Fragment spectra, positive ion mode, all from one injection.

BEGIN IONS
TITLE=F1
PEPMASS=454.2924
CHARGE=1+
58.0649 59 C3H8N+
59.0683 3
69.0699 2
70.0647 4
71.0854 4 C5H11+
76.0755 5 C3H10NO+
81.0698 5 C6H9+
83.0856 2
85.1011 4
95.0850 5 C7H11+
97.1012 3
109.1008 4 C8H13+
111.1166 3
115.0864 11
123.0805 3
123.1169 3
125.0602 2
130.0861 6 C6H12NO2+
137.1325 2
143.0852 2
149.0956 3
151.0756 4 C9H11O2+
155.0703 3
161.0955 2
169.1008 3
171.1164 2
184.0723 2
189.1278 2
201.1263 2
207.1376 5 C13H19O2+
215.1066 2
243.2317 3
247.1323 6 C15H19O3+
299.2581 100 C18H35O3+ (C3H10NO4P lost)
300.2616 34
420.3488 2
END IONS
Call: Likely formula C21H44NO7P ([M+H]+, ion C21H45NO7P+). Confidence 0.95. Retention 17.6 min.
Possible structures for C21H44NO7P [M+H]+ (probability): CCC(C)CCCCCCCCCCC(=O)OCC(O)COP(=O)(O)OCCNC (14%); CCCCCCCCCCCCCCC(=O)OCC(O)COP(=O)(O)OCCNC (in silico) (12%); none of these (74%)

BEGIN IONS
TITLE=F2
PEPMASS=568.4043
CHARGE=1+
57.0332 100 C3H5O+
59.0489 23 C3H7O+
69.0693 8 C5H9+
73.0646 19 C4H9O+
75.0435 7 C3H7O2+
79.0535 6 C6H7+
81.0694 21 C6H9+
87.0436 13 C4H7O2+
95.0847 5 C7H11+
97.0645 16 C6H9O+
99.0800 42 C6H11O+
101.0952 5 C6H13O+
107.0853 6 C8H11+
109.1010 5 C8H13+
115.0750 72 C6H11O2+
117.0900 7 C6H13O2+
133.1003 5 C10H13+
145.0857 35 C7H13O3+
147.1162 7 C11H15+
149.0949 6 C10H13O+
157.1220 70 C9H17O2+
158.1247 6
184.0732 12 C9H12O4+•
END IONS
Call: Likely formula C28H54O10 ([M+NH4]+, ion C28H58NO10+). Confidence 0.96. Retention 19.3 min.

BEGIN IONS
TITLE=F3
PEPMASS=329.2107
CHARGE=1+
79.0539 35 C6H7+
81.0694 34 C6H9+
93.0693 42 C7H9+
95.0851 45 C7H11+
105.0695 42 C8H9+
107.0852 78 C8H11+
109.1007 42 C8H13+
119.0852 67 C9H11+
121.0643 35 C8H9O+
121.1007 49 C9H13+
131.0850 60 C10H11+ (C11H18O3 lost)
133.1012 72 C10H13+ (C11H16O3 lost)
135.0797 41 C9H11O+ (C12H18O2 lost)
143.0856 57 C11H11+ (C10H18O3 lost)
145.1011 62 C11H13+ (C10H16O3 lost)
147.0800 49 C10H11O+ (C11H18O2 lost)
149.0958 100 C10H13O+ (C11H16O2 lost)
157.1010 50 C12H13+ (C9H16O3 lost)
159.1166 51 C12H15+ (C9H14O3 lost)
161.0962 85 C11H13O+ (C10H16O2 lost)
171.1161 39 C13H15+ (C8H14O3 lost)
185.0968 47 C13H13O+ (C8H16O2 lost)
185.1324 47 C14H17+ (C7H12O3 lost)
187.1113 50 C13H15O+ (C8H14O2 lost)
195.1162 42 C15H15+ (C6H14O3 lost)
199.1112 53 C14H15O+ (C7H14O2 lost)
201.1263 45 C14H17O+ (C7H12O2 lost)
209.1313 39 C16H17+ (C5H12O3 lost)
213.1272 68 C15H17O+ (C6H12O2 lost)
237.1628 40 C18H21+ (C3H8O3 lost)
253.0858 40
255.1751 57
269.1534 44 C18H21O2+ (C3H8O lost)
269.1902 55 C19H25O+ (C2H4O2 lost)
279.1749 48 C20H23O+ (CH6O2 lost)
297.1845 70 C20H25O2+ (CH4O lost)
END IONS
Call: Composition C21H29O3+; not identified further. Confidence 1.00. Retention 19.4 min.

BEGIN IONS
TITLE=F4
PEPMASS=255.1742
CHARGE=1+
79.0540 3
91.0539 2
93.0697 5 C7H9+ (C11H14O lost)
105.0696 2
107.0853 19 C8H11+ (C10H12O lost)
109.0646 4 C7H9O+ (C11H14 lost)
115.0544 1
117.0698 9 C9H9+ (C9H14O lost)
119.0853 2
121.1009 4 C9H13+ (C9H10O lost)
130.1589 2
133.1012 3
135.0804 100 C9H11O+ (C9H12 lost)
145.1006 1
157.1015 2
159.1171 2
169.1008 1
171.1167 6 C13H15+ (C5H8O lost)
173.1319 2
181.1012 1
185.1323 3
195.1163 2
196.1249 2
197.1324 12 C15H17+ (C3H6O lost)
199.1114 2
199.1480 1
209.1322 2
211.1481 13 C16H19+ (C2H4O lost)
212.1563 2
213.1267 1
213.1638 14 C16H21+ (C2H2O lost)
222.1406 3
227.1422 1
237.1637 4
240.1495 1
255.1740 32 C18H23O+ (precursor)
END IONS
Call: Composition C18H23O+; not identified further. Confidence 0.99. Retention 19.4 min.

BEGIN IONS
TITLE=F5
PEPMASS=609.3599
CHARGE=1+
111.0415 28 C4H8NaO2+
155.0316 89 C5H8NaO4+
155.0679 52 C6H12NaO3+
183.0629 49 C7H12NaO4+
183.0990 40 C8H16NaO3+
199.0579 100 C7H12NaO5+
199.0939 68 C8H16NaO4+
227.0894 49 C9H16NaO5+
227.1249 30 C10H20NaO4+
243.0845 50 C9H16NaO6+
243.1195 41 C10H20NaO5+
260.0861 42
271.1150 56 C11H20NaO6+
271.1519 44 C12H24NaO5+
359.1671 81 C15H28NaO8+
375.1611 28 C15H28NaO9+
497.2360 28 C23H38NaO10+ (C8H16 lost)
END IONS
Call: Likely formula C31H54O10 ([M+Na]+, ion C31H54NaO10+). Confidence 0.96. Retention 19.6 min.
Possible structures for C31H54O10 [M+Na]+ (probability): CCCCCCCCc1ccc(OCCOCCOCCOCCOCCOCCOCCOCC(=O)OC)cc1 (16%); COC(=O)COCCOCCOCCOCCOCCOCCOCCOc1ccc(C(C)(C)CC(C)(C)C)cc1 (in silico) (7%); none of these (77%)

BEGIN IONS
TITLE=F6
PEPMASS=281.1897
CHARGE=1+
105.0698 4 C8H9+ (C12H16O lost)
119.0853 9 C9H11+ (C11H14O lost)
121.1010 5 C9H13+ (C11H12O lost)
122.0710 3
131.0855 4 C10H11+ (C10H14O lost)
133.1011 11 C10H13+ (C10H12O lost)
135.0801 3 C9H11O+ (C11H14 lost)
143.0852 8 C11H11+ (C9H14O lost)
145.1005 4 C11H13+ (C9H12O lost)
147.0807 4 C10H11O+ (C10H14 lost)
147.1166 3 C11H15+ (C9H10O lost)
157.1011 6 C12H13+ (C8H12O lost)
159.0803 8 C11H11O+ (C9H14 lost)
159.1165 3 C12H15+ (C8H10O lost)
161.0962 5 C11H13O+ (C9H12 lost)
171.1168 17 C13H15+ (C7H10O lost)
173.1324 4 C13H17+ (C7H8O lost)
183.1170 5 C14H15+ (C6H10O lost)
185.1325 3 C14H17+ (C6H8O lost)
195.1170 4 C15H15+ (C5H10O lost)
197.1321 6 C15H17+ (C5H8O lost)
199.1477 7 C15H19+ (C5H6O lost)
207.1165 6 C16H15+ (C4H10O lost)
211.1117 5 C15H15O+ (C5H10 lost)
211.1479 7 C16H19+ (C4H6O lost)
213.1273 4 C15H17O+ (C5H8 lost)
221.1324 9 C17H17+ (C3H8O lost)
223.1479 10 C17H19+ (C3H6O lost)
225.1268 9 C16H17O+ (C4H8 lost)
237.1644 3 C18H21+ (C2H4O lost)
239.1435 6 C17H19O+ (C3H6 lost)
239.1786 4 C18H23+ (C2H2O lost)
248.1556 6 C19H20+•
253.1952 4 C19H25+ (CO lost)
263.1796 15 C20H23+ (H2O lost)
281.1898 100 C20H25O+ (precursor)
END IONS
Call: Composition C20H25O+; not identified further. Confidence 1.00. Retention 19.8 min.

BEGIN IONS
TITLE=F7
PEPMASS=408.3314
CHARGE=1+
57.0693 2
59.0488 5 C3H7O+
71.0849 3
85.1006 2
87.0436 6 C4H7O2+
89.0594 4
103.0385 4
103.0750 2
117.0543 100 C5H9O3+
133.0853 3
135.0648 2
161.0798 2
163.0963 10 C7H15O4+
179.0904 2
191.0898 1
223.1173 7 C9H19O6+ (C12H27N lost)
END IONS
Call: Likely formula C21H42O6 ([M+NH4]+, ion C21H46NO6+). Likely class: Carboxylic acids and derivatives. Confidence 0.99. Retention 20.3 min.
Possible structures for C21H42O6 [M+NH4]+ (probability): methyl 2-[2-[2-(2-dodecoxyethoxy)ethoxy]ethoxy]acetate, CCCCCCCCCCCCOCCOCCOCCOCC(=O)OC (59%); none of these (41%)

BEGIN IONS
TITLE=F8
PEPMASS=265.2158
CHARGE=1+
67.0539 42 C5H7+ (C12H22O2 lost)
69.0696 9 C5H9+ (C12H20O2 lost)
79.0539 12 C6H7+ (C11H22O2 lost)
81.0696 100 C6H9+ (C11H20O2 lost)
83.0854 11 C6H11+ (C11H18O2 lost)
85.0646 9 C5H9O+ (C12H20O lost)
93.0696 35 C7H9+ (C10H20O2 lost)
95.0852 98 C7H11+ (C10H18O2 lost)
97.0643 7 C6H9O+ (C11H20O lost)
97.1008 9 C7H13+ (C10H16O2 lost)
107.0853 33 C8H11+ (C9H18O2 lost)
109.1009 67 C8H13+ (C9H16O2 lost)
119.0853 10 C9H11+ (C8H18O2 lost)
121.1010 55 C9H13+ (C8H16O2 lost)
123.1166 67 C9H15+ (C8H14O2 lost)
131.0854 16 C10H11+ (C7H18O2 lost)
133.1009 17 C10H13+ (C7H16O2 lost)
135.0800 12 C9H11O+ (C8H18O lost)
135.1166 69 C10H15+ (C7H14O2 lost)
137.0961 7 C9H13O+ (C8H16O lost)
137.1323 47 C10H17+ (C7H12O2 lost)
145.1010 22 C11H13+ (C6H16O2 lost)
147.1168 10 C11H15+ (C6H14O2 lost)
149.0960 25 C10H13O+ (C7H16O lost)
149.1323 58 C11H17+ (C6H12O2 lost)
151.1482 10 C11H19+ (C6H10O2 lost)
159.1166 21
163.1116 30 C11H15O+ (C6H14O lost)
173.1323 18
177.1273 20 C12H17O+ (C5H12O lost)
189.1636 11 C14H21+ (C3H8O2 lost)
191.1794 51 C14H23+ (C3H6O2 lost)
205.1946 21 C15H25+ (C2H4O2 lost)
215.1790 47 C16H23+ (CH6O2 lost)
233.1897 45 C16H25O+ (CH4O lost)
265.2157 35 C17H29O2+ (precursor)
END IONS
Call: Composition C17H29O2+; not identified further. Likely class: Fatty Acyls. Confidence 1.00. Retention 20.8 min.

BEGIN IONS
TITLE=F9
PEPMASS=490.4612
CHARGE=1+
55.0540 7 C4H7+
67.0540 20 C5H7+
69.0696 24 C5H9+
71.0854 4
79.0540 27 C6H7+
81.0696 34 C6H9+
83.0489 5 C5H7O+
83.0853 26 C6H11+
85.1010 5 C6H13+
91.0539 17 C7H7+
93.0696 13 C7H9+
94.0648 5 C6H8N+
95.0853 39 C7H11+
96.0805 10 C6H10N+
97.0645 7 C6H9O+
97.1009 27 C7H13+
105.0697 11 C8H9+
107.0852 8 C8H11+
109.1009 18 C8H13+
111.1166 8 C8H15+
119.0854 21 C9H11+
121.1009 9 C9H13+
123.1165 9 C9H15+
133.1012 17 C10H13+
135.1168 4 C10H15+
147.1167 7 C11H15+
228.2318 11 C14H30NO+
245.2260 5 C18H29+
252.2320 100 C16H30NO+
253.2354 16
262.2527 43 C18H32N+
263.2564 10
306.2786 15 C20H36NO+ (C12H24O lost)
307.2832 4
472.4508 70 C32H58NO+ (H2O lost)
473.4544 26
END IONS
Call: Composition C32H60NO2+; not identified further. Confidence 0.99. Retention 21.5 min.

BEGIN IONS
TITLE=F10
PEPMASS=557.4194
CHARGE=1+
67.0539 25 C5H7+
81.0696 58 C6H9+
93.0696 32 C7H9+
95.0853 57 C7H11+
105.0697 23 C8H9+
107.0854 34 C8H11+
109.1010 36 C8H13+
119.0851 33 C9H11+
121.1009 48 C9H13+
123.1167 31 C9H15+
131.0854 34 C10H11+
133.1010 51 C10H13+
135.1168 55 C10H15+
145.1012 44 C11H13+
147.1168 54 C11H15+
149.1323 36 C11H17+
159.1168 39 C12H15+
161.1323 40 C12H17+
171.1165 35 C13H15+
173.1324 53 C13H17+
175.1484 32 C13H19+
183.1167 22 C14H15+
185.1318 32 C14H17+
187.1480 45 C14H19+
189.1638 26 C14H21+
199.1479 24 C15H19+
201.1635 30 C15H21+
203.1793 24 C15H23+
211.1482 23 C16H19+
213.1634 28 C16H21+
215.1793 34 C16H23+
227.1797 22 C17H23+
229.1947 27 C17H25+
465.3728 52 C32H49O2+ (C3H8O3 lost)
466.3772 26
557.4195 100 C35H57O5+ (precursor)
END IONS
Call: Composition C35H57O5+; not identified further. Confidence 0.98. Retention 21.6 min.

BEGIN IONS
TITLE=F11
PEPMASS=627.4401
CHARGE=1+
73.0646 35 C4H9O+
105.0697 22 C8H9+
107.0854 21 C8H11+
119.0852 34 C9H11+
121.1012 40 C9H13+
123.0805 29 C8H11O+
125.0599 20 C7H9O2+
131.0858 25 C10H11+
133.1011 43 C10H13+
137.0964 28 C9H13O+
143.0854 24 C11H11+
145.1014 49 C11H13+
149.0960 29 C10H13O+
151.0753 30 C9H11O2+
151.1117 62 C10H15O+
157.1013 100 C12H13+
159.1170 27 C12H15+
161.0956 27 C11H13O+
163.1117 60 C11H15O+
169.1000 22 C13H13+
171.1172 32 C13H15+
173.1322 24 C13H17+
181.1218 27 C11H17O2+
185.1322 25 C14H17+
187.1114 20 C13H15O+
189.1274 58 C13H17O+
193.1219 20 C12H17O2+
197.1325 37 C15H17+
199.1483 25 C15H19+
201.1270 25 C14H17O+
207.1372 60 C13H19O2+
209.1321 32 C16H17+
229.1587 36 C16H21O+
377.2464 27 C26H33O2+
409.2744 23 C27H37O3+
567.2267 20
END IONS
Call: Composition C42H59O4+; not identified further. Confidence 0.99. Retention 22.1 min.

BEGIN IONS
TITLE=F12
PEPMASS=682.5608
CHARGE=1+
82.0649 1
95.0856 1
144.1013 2
236.1494 13 C10H22NO5+
252.2685 18 C17H34N+
256.2643 2
264.2686 100 C18H34N+
265.2719 2
282.2790 9 C18H36NO+
428.3358 2
446.3473 5 C24H48NO6+
454.3529 1
472.3625 5 C26H50NO6+
504.5145 1
END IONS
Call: Fragments are those of a DGTS or DGTA betaine lipid. Mass fits DGTS 30:1, C40H75NO7, as [M+H]+. Retention 22.4 min.

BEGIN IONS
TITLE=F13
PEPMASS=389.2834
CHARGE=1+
57.0697 2 C4H9+
69.0697 25 C5H9+
83.0854 9 C6H11+
95.0853 1 C7H11+
105.0697 2 C8H9+
125.1325 2 C9H17+
155.0858 2 C12H11+
171.0805 2 C12H11O+
181.1014 2 C14H13+
193.1006 1
195.1166 2 C15H15+ (C13H22O lost)
205.1017 2 C16H13+ (C12H24O lost)
207.1174 1 C16H15+ (C12H22O lost)
209.1325 4 C16H17+ (C12H20O lost)
219.1174 2 C17H15+ (C11H22O lost)
221.1324 3 C17H17+ (C11H20O lost)
223.1480 2 C17H19+ (C11H18O lost)
231.1173 1 C18H15+ (C10H22O lost)
232.1249 2
233.1319 1
235.1474 1 C18H19+ (C10H18O lost)
236.1556 2
237.1277 2 C17H17O+ (C11H20 lost)
237.1634 1 C18H21+ (C10H16O lost)
245.1326 2 C19H17+ (C9H20O lost)
247.1482 11 C19H19+ (C9H18O lost)
248.1197 2
248.1515 1
249.1275 15 C18H17O+ (C10H20 lost)
250.1315 2
261.1647 1
263.1432 9 C19H19O+ (C9H18 lost)
264.1510 31 C19H20O+•
265.1581 18 C19H21O+ (C9H16 lost)
266.1620 2
389.2843 100 C28H37O+ (precursor)
END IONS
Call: Formula only (level 4): ion C28H37O+; adduct uncertain. Retention 22.7 min.

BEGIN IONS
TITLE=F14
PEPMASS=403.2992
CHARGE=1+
55.0540 3 C4H7+
57.0694 1 C4H9+
69.0696 9 C5H9+
71.0853 2 C5H11+
83.0853 27 C6H11+
95.0852 1 C7H11+
97.1009 5 C7H13+
105.0698 2 C8H9+
141.0692 1 C11H9+
155.0846 2 C12H11+
157.1005 1 C12H13+
181.1010 3 C14H13+
195.1153 1
205.1016 2 C16H13+ (C13H26O lost)
207.1163 2 C16H15+ (C13H24O lost)
209.1323 3 C16H17+ (C13H22O lost)
219.1171 2 C17H15+ (C12H24O lost)
221.1328 3 C17H17+ (C12H22O lost)
223.1461 1
231.1149 1
232.1237 2
235.1466 1
236.1542 1
237.1275 2 C17H17O+ (C12H22 lost)
237.1619 1
245.1324 2 C19H17+ (C10H22O lost)
246.1378 1
247.1479 7 C19H19+ (C10H20O lost)
248.1189 2
249.1272 13 C18H17O+ (C11H22 lost)
261.1624 1
263.1430 9 C19H19O+ (C10H20 lost)
264.1506 25 C19H20O+•
265.1584 13 C19H21O+ (C10H18 lost)
388.2789 1
403.2993 100 C29H39O+ (precursor)
END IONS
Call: Formula only (level 4): ion C29H39O+; adduct uncertain. Retention 23.1 min.

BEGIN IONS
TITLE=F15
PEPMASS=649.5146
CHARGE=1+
95.0853 1
130.0498 14 C5H8NO3+
131.0531 1
149.1326 1
159.0764 100 C6H11N2O3+
160.0801 11
185.0557 2
201.0871 2
391.2954 2
392.2987 1
409.3062 5 C23H41N2O4+
410.3089 3
427.3165 2
428.3198 1
END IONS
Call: Composition C38H69N2O6+; not identified further. This ion alone may not settle the call. Confidence 0.95. Retention 23.4 min.

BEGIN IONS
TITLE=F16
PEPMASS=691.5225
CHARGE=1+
225.0491 1
419.2879 1
431.2881 7 C23H40N2NaO4+
432.2917 2
449.2213 5
449.2476 7
449.2988 100 C23H42N2NaO5+
450.2498 2
450.3018 23
451.3065 1
673.5466 1
END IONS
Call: Likely formula C38H72N2O7 ([M+Na]+, ion C38H72N2NaO7+). Confidence 0.91. Retention 24.2 min.
Possible structures for C38H72N2O7 [M+Na]+ (probability): CC(C)CCCCCCCCCCCC(=O)OC(CCCCCCCCCCCC(C)C)CC(=O)NCCC(=O)NC(CO)C(=O)O (10%); COC(=O)C(CO)NC(=O)CNC(=O)CC(CCCCCCCCCCCC(C)C)OC(=O)CCCCCCCCCCCC(C)C (in silico) (10%); CC(C)CCCCCCCCCCCC(=O)OC(CCCCCCCCCCCC(C)C)CC(=O)NCC(=O)NC(C(=O)O)C(C)O (4%); CC(C)CCCCCCCCCCCCC(CC(=O)NCC(=O)NC(CO)C(=O)O)OC(=O)CCCCCCCCCCCC(C)C (in silico) (3%); none of these (73%)

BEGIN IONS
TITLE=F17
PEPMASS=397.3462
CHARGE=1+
81.0695 9 C6H9+
93.0702 2 C7H9+
95.0855 3 C7H11+
107.0490 2 C7H7O+
109.1011 2 C8H13+
119.0858 2 C9H11+
157.1012 4 C12H13+
187.1470 1 C14H19+
210.0866 1
228.0977 1
261.2573 1 C19H33+ (C9H12O lost)
289.8638 1
352.3006 1
379.3418 3
397.3464 100 C28H45O+ (precursor)
END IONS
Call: Composition C28H45O+; not identified further. Likely class: Steroids and steroid derivatives. Confidence 0.99. Retention 24.3 min.
Possible structures (probability): C=C1C(=CC=C2CCCC3(C)C2CCC3C(C)CCC(C)C(C)C)CC(O)CC1O as [M+H-H2O]+ (8%); campesta-3,5-dien-7-one, CC(C)C(C)CCC(C)C1CCC2C3C(=O)C=C4C=CCCC4(C)C3CCC12C as [M+H]+ (5%); C=C1CCC(=CC=C2CCCC3(C)C2CCC3C(C)CCCC(C)C)C(=C)C1O as [M+H]+ (4%); C=C1CC(=C)C(O)CC1=CC=C1CCCC2(C)C1CCC2C(C)CCCC(C)C as [M+H]+ (4%); C=C1C=CC(O)CC1=CC=C1CCCC2(C)C1CCC2C(C)CCC(C)C(C)C as [M+H]+ (in silico) (4%); none of these (75%)

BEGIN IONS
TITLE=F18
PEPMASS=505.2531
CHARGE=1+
67.0540 2
69.0697 3
81.0697 4
83.0853 4 C6H11+
93.0697 2
95.0854 4 C7H11+
97.0646 1
97.1010 4 C7H13+
107.0855 2
109.1011 3
111.1167 2
115.0364 2
120.9660 1
121.1010 5 C9H13+
123.1168 2
135.1168 5 C10H15+
137.1325 1
139.1117 1
149.1326 2
163.1482 1
176.9924 16 C3H7NaO5P+
195.0029 100 C3H9NaO6P+
219.2109 2
237.2222 2
269.0397 4 C6H15NaO8P+
311.2581 50 C19H35O3+ (C3H8NaO6P lost)
312.2616 2
351.2502 1
413.2054 2
431.2183 1
END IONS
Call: [M+Na]+ of LPG 16:1, C22H43O9P. Confidence 0.96. Retention 24.7 min.

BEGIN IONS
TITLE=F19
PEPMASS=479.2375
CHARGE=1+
57.0699 2
69.0701 1
71.0852 4
81.0702 1
85.1013 2
95.0851 4
109.1009 3
115.0360 3
120.9663 2
123.1172 2
137.1329 1
176.9922 39 C3H7NaO5P+
195.0027 78 C3H9NaO6P+
211.2058 3
229.2159 2
251.0294 1
269.0394 12 C6H15NaO8P+
285.2422 100 C17H33O3+ (C3H8NaO6P lost)
307.2297 1
325.2353 3
387.1903 10 C17H33NaO6P+ (C3H8O3 lost)
405.2018 5
461.2306 2
479.2379 6 C20H41NaO9P+ (precursor)
END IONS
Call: [M+Na]+ of LPG 14:0, C20H41O9P. Confidence 0.90. Retention 24.8 min.

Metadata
Source given for the study: environmental samples
Instrument: Q Exactive
Preparation in this study: Solid-phase extraction (PPL) of seawater and microlayer samples, then untargeted LC-MS/MS on a Q Exactive.
Extract: solid-phase extraction (PPL)
Setting: seaspray mesocosm
Material: total organic matter
Project: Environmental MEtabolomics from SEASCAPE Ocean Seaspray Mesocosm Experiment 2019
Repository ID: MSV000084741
